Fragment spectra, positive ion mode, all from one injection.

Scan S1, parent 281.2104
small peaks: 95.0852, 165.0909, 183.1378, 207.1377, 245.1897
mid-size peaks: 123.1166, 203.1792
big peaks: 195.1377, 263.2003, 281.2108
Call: Likely formula C17H28O3 ([M+H]+, ion C17H29O3+). Elutes at 9.6 min.
Peak formulas, by exact mass: 95.0852 C7H11+; 123.1166 C9H15+; 165.0909 C10H13O2+; 183.1378 C11H19O2+ loss of C6H10O; 195.1377 C12H19O2+ loss of C5H10O; 203.1792 C15H23+ loss of C2H6O3; 207.1377 C13H19O2+ loss of C4H10O; 245.1897 C17H25O+ loss of 2 H2O; 263.2003 C17H27O2+ loss of H2O; 281.2108 precursor

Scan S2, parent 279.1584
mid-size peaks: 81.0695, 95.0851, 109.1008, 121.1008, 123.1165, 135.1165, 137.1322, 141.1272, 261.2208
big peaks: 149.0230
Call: Likely formula C16H22O4 ([M+H]+, ion C16H23O4+). Elutes at 9.7 min.
Peak formulas, by exact mass: 81.0695 C6H9+; 95.0851 C7H11+; 109.1008 C8H13+; 121.1008 C9H13+; 123.1165 C9H15+; 135.1165 C10H15+; 137.1322 C10H17+; 141.1272 C9H17O+; 149.0230 C8H5O3+
Structure candidates for C16H22O4 [M+H]+, most likely first: 0.20 Dibutyl phthalate, CCCCOC(=O)c1ccccc1C(=O)OCCCC; 0.12 MEHP, CCCCC(CC)COC(=O)c1ccccc1C(=O)O; 0.09 Diisobutyl phthalate, CC(C)COC(=O)c1ccccc1C(=O)OCC(C)C; 0.09 Octyl hydrogen phthalate, CCCCCCCCOC(=O)c1ccccc1C(=O)O; 0.50 other

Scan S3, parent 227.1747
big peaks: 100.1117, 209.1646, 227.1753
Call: Ion formula C12H23N2O2+; adduct and structure open. Elutes at 10.5 min.
Peak formulas, by exact mass: 100.1117 C6H14N+; 209.1646 C12H21N2O+ loss of H2O; 227.1753 precursor

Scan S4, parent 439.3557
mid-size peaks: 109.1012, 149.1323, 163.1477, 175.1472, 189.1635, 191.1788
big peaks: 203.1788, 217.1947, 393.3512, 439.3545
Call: Ion formula C30H47O2+; adduct and structure open. Elutes at 10.5 min.
Peak formulas, by exact mass: 109.1012 C8H13+; 149.1323 C11H17+; 163.1477 C12H19+; 175.1472 C13H19+; 189.1635 C14H21+; 191.1788 C14H23+; 203.1788 C15H23+; 217.1947 C16H25+; 393.3512 C29H45+ loss of CH2O2; 439.3545 precursor

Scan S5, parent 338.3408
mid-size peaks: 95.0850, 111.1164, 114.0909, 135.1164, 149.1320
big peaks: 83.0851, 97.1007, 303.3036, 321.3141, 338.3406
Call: FA 22:1 amide, C22H43NO, [M+H]+ (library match). Elutes at 11.5 min.
Peak formulas, by exact mass: 83.0851 C6H11+; 95.0850 C7H11+; 97.1007 C7H13+; 111.1164 C8H15+; 114.0909 C6H12NO+; 135.1164 C10H15+; 149.1320 C11H17+; 303.3036 C22H39+ loss of H2O + NH3; 321.3141 C22H41O+ loss of NH3; 338.3406 precursor

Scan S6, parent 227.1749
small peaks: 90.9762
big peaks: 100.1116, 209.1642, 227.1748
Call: Ion formula C12H23N2O2+; adduct and structure open. Elutes at 11.7 min.
Peak formulas, by exact mass: 100.1116 C6H14N+; 209.1642 C12H21N2O+ loss of H2O; 227.1748 precursor

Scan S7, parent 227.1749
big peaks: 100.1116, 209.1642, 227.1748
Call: Likely formula C12H22N2O2 ([M+H]+, ion C12H23N2O2+). Elutes at 11.8 min.
Peak formulas, by exact mass: 100.1116 C6H14N+; 209.1642 C12H21N2O+ loss of H2O; 227.1748 precursor
Structure candidates for C12H22N2O2 [M+H]+, most likely first: 0.38 1,8-diazacyclotetradecane-2,7-dione, O=C1CCCCC(=O)NCCCCCCN1; 0.62 other

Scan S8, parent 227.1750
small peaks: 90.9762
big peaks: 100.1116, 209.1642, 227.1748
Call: Ion formula C12H23N2O2+; adduct and structure open. Elutes at 11.8 min.
Peak formulas, by exact mass: 100.1116 C6H14N+; 209.1642 C12H21N2O+ loss of H2O; 227.1748 precursor

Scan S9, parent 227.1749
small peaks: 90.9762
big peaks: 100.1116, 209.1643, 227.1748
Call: Ion formula C12H23N2O2+; adduct and structure open. Elutes at 12.0 min.
Peak formulas, by exact mass: 100.1116 C6H14N+; 209.1643 C12H21N2O+ loss of H2O; 227.1748 precursor

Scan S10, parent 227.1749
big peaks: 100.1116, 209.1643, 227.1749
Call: Ion formula C12H23N2O2+; adduct and structure open. Elutes at 14.0 min.
Peak formulas, by exact mass: 100.1116 C6H14N+; 209.1643 C12H21N2O+ loss of H2O; 227.1749 precursor

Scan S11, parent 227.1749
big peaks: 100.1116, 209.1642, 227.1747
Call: Ion formula C12H23N2O2+; adduct and structure open. Elutes at 14.1 min.
Peak formulas, by exact mass: 100.1116 C6H14N+; 209.1642 C12H21N2O+ loss of H2O; 227.1747 precursor

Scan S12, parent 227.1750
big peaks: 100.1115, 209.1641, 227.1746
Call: Ion formula C12H23N2O2+; adduct and structure open. Elutes at 14.2 min.
Peak formulas, by exact mass: 100.1115 C6H14N+; 209.1641 C12H21N2O+ loss of H2O; 227.1746 precursor

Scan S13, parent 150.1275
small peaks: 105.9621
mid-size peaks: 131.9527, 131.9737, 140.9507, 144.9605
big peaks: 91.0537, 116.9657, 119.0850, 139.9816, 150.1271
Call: Ion formula C10H16N+; adduct and structure open. Elutes at 14.3 min.
Peak formulas, by exact mass: 91.0537 C7H7+ loss of C3H9N; 119.0850 C9H11+ loss of CH5N; 150.1271 precursor

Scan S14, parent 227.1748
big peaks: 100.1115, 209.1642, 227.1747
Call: Likely formula C12H22N2O2 ([M+H]+, ion C12H23N2O2+). Elutes at 14.3 min.
Peak formulas, by exact mass: 100.1115 C6H14N+; 209.1642 C12H21N2O+ loss of H2O; 227.1747 precursor
Structure candidates for C12H22N2O2 [M+H]+, most likely first: 0.43 1,8-diazacyclotetradecane-2,7-dione, O=C1CCCCC(=O)NCCCCCCN1; 0.57 other

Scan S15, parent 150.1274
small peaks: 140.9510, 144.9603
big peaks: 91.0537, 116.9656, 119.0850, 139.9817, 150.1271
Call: Ion formula C10H16N+; adduct and structure open. Elutes at 14.4 min.
Peak formulas, by exact mass: 91.0537 C7H7+ loss of C3H9N; 119.0850 C9H11+ loss of CH5N; 150.1271 precursor

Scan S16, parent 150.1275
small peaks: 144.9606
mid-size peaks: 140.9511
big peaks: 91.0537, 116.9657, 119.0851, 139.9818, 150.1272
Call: Ion formula C10H16N+; adduct and structure open. Elutes at 14.4 min.
Peak formulas, by exact mass: 91.0537 C7H7+ loss of C3H9N; 119.0851 C9H11+ loss of CH5N; 150.1272 precursor

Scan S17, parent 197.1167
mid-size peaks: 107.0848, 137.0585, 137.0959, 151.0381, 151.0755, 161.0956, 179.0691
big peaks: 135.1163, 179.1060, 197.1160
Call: Level 3: C11H16O3 | [M+H]+ | Loliolide or isomer | OC1CC(C)(C)C2=CC(=O)OC2(C)C1. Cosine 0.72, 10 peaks. Elutes at 14.4 min.
Peak formulas, by exact mass: 107.0848 C8H11+ loss of C3H6O3; 135.1163 C10H15+ loss of CH2O3; 137.0585 C8H9O2+ loss of C3H8O; 137.0959 C9H13O+ loss of C2H4O2; 151.0755 C9H11O2+ loss of C2H6O; 161.0956 C11H13O+ loss of 2 H2O; 179.1060 C11H15O2+ loss of H2O; 197.1160 precursor

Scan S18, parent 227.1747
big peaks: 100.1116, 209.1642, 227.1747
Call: Ion formula C12H23N2O2+; adduct and structure open. Elutes at 14.5 min.
Peak formulas, by exact mass: 100.1116 C6H14N+; 209.1642 C12H21N2O+ loss of H2O; 227.1747 precursor

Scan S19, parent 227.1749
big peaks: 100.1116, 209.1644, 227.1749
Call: Ion formula C12H23N2O2+; adduct and structure open. Elutes at 14.5 min.
Peak formulas, by exact mass: 100.1116 C6H14N+; 209.1644 C12H21N2O+ loss of H2O; 227.1749 precursor

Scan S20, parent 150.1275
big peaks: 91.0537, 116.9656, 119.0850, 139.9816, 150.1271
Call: Ion formula C10H16N+; adduct and structure open. Elutes at 14.6 min.
Peak formulas, by exact mass: 91.0537 C7H7+ loss of C3H9N; 119.0850 C9H11+ loss of CH5N; 150.1271 precursor

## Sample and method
Source given for the study: environmental samples
Instrument: LTQ Orbitrap Elite
Sample metadata: material: aerosol; method: LC-MS/MS positive mode, LTQ Orbitrap Elite; latitude and longitude as deposited: 32.63 N, 117.14 W; setting: coastal air
Project: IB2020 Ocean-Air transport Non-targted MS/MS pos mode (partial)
